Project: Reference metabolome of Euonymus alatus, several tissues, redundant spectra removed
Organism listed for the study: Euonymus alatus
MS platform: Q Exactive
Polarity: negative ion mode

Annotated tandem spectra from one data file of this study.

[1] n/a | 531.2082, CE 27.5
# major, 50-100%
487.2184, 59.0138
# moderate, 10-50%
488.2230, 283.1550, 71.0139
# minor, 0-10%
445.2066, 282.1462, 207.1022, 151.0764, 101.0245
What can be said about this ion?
Ion C24H35O13-, likely [M-H]- of C24H36O13; structure open. (p = 0.98)

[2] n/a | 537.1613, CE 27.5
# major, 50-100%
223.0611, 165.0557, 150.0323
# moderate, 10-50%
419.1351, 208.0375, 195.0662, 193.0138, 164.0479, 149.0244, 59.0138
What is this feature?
Composition C25H29O13-; not identified further. (p = 0.98)

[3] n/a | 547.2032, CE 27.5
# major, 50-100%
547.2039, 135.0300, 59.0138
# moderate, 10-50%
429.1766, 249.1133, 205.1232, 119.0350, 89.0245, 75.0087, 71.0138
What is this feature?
Composition C24H35O14-; not identified further. (p = 0.99)

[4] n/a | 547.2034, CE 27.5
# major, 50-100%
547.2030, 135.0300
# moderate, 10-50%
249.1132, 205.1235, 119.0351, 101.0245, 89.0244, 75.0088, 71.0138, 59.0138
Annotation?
Composition C24H35O14-; not identified further. (p = 0.99)

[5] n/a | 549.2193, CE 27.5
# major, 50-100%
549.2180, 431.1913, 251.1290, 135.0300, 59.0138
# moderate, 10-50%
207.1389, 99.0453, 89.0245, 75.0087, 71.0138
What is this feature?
Ion C24H37O14-, likely [M-H]- of C24H38O14; structure open. (p = 0.97)

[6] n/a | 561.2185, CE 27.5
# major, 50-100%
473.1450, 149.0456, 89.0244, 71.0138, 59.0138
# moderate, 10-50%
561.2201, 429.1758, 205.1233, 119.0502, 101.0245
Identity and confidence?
Composition C25H37O14-; not identified further. (p = 0.99)

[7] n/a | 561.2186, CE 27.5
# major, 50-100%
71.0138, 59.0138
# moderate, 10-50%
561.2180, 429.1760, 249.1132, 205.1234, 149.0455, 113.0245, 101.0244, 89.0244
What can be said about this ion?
Composition C25H37O14-; not identified further. (p = 0.99)

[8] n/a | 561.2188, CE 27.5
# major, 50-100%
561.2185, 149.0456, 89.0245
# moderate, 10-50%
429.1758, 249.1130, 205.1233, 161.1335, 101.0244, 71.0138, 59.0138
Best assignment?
Ion C25H37O14-, likely [M-H]- of C25H38O14; structure open. (p = 0.98)

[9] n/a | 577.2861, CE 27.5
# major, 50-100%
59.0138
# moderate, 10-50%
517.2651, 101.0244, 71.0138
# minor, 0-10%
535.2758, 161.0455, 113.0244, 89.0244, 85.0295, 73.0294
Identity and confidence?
Composition C27H45O13-; not identified further. Likely class: Prenol lipids. (p = 0.99)

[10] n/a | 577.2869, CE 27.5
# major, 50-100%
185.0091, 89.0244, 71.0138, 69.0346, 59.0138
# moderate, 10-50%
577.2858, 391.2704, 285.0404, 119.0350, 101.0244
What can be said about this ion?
Tentative composition C27H45O13-. (p = 0.76)

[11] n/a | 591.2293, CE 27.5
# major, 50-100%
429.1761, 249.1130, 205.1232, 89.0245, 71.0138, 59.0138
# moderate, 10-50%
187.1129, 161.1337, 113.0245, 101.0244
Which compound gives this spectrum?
Ion C26H39O15-, likely [M-H]- of C26H40O15; structure open. (p = 0.99)

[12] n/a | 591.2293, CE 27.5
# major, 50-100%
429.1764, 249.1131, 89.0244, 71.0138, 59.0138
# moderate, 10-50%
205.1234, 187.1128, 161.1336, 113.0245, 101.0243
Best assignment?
Ion C26H39O15-, likely [M-H]- of C26H40O15; structure open. (p = 0.99)

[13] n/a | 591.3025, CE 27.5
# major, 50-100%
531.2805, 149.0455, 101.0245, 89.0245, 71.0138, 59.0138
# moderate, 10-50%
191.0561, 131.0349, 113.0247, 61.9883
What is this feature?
Composition C28H47O13-; not identified further. (p = 0.99)

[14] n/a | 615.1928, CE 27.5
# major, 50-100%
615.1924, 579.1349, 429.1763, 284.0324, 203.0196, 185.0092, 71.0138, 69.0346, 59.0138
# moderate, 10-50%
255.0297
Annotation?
Composition C27H35O16-; not identified further. (p = 0.93)

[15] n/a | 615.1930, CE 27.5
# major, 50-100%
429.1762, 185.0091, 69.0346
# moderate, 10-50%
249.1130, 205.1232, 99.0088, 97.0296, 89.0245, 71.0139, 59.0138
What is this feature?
Composition C27H35O16-; not identified further. (p = 0.93)

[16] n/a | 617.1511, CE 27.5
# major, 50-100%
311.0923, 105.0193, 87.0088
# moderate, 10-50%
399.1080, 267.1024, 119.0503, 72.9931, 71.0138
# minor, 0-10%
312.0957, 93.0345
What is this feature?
Ion C29H29O15-, likely [M-H]- of C29H30O15; structure open. (p = 0.94)

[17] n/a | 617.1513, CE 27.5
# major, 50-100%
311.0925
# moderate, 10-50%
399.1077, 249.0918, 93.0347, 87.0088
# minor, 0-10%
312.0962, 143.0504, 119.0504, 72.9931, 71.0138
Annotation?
Ion C29H29O15-, likely [M-H]- of C29H30O15; structure open. (p = 0.93)

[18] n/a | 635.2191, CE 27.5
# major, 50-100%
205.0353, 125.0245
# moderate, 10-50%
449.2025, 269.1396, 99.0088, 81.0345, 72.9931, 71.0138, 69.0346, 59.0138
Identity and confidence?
Ion C27H39O17-, likely [M-H]- of C27H40O17; structure open. (p = 0.94)

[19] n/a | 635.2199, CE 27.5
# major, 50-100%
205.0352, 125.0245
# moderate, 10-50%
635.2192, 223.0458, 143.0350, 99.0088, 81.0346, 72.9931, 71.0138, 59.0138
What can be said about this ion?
Ion C27H39O17-, likely [M-H]- of C27H40O17; structure open. (p = 0.97)

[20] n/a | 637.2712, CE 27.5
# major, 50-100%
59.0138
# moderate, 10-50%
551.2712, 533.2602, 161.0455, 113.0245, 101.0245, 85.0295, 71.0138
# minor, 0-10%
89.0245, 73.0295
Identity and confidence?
Composition C28H45O16-; not identified further. (p = 0.97)

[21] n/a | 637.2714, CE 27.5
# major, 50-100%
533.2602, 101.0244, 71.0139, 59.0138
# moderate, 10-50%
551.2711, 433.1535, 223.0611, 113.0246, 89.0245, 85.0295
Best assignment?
Composition C28H45O16-; not identified further. (p = 0.97)

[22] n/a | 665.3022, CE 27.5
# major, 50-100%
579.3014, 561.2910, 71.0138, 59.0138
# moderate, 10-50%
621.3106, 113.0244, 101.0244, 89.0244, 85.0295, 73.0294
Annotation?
Ion C30H49O16-, likely [M-H]- of C30H50O16; structure open. (p = 0.94)

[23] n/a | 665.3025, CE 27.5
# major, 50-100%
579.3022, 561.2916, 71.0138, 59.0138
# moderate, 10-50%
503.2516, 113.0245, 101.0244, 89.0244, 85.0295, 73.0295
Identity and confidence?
Composition C30H49O16-; not identified further. (p = 0.95)

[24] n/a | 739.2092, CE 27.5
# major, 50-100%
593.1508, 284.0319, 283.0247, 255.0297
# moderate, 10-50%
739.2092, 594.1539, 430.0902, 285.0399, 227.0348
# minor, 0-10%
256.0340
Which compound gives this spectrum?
Putatively Kaempferol-3-Glucoside-2''-Rhamnoside-7-Rhamnoside (C33H40O19, [M-H]-): CC1OC(Oc2cc(O)c3c(=O)c(OC4OC(CO)C(O)C(O)C4OC4OC(C)C(O)C(O)C4O)c(-c4ccc(O)cc4)oc3c2)C(O)C(O)C1O Could also be Kaempferol-3-O-robinoside-7-O-rhamnoside (CC1OC(OCC2OC(Oc3c(-c4ccc(O)cc4)oc4cc(OC5OC(C)C(O)C(O)C5O)cc(O)c4c3=O)C(O)C(O)C2O)C(O)C(O)C1O). Class: Phenylpropanoids and polyketides > Flavonoids.

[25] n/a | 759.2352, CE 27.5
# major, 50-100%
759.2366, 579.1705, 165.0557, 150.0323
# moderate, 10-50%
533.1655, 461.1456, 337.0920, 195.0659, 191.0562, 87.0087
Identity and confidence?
Composition C33H43O20-; not identified further. (p = 0.98)
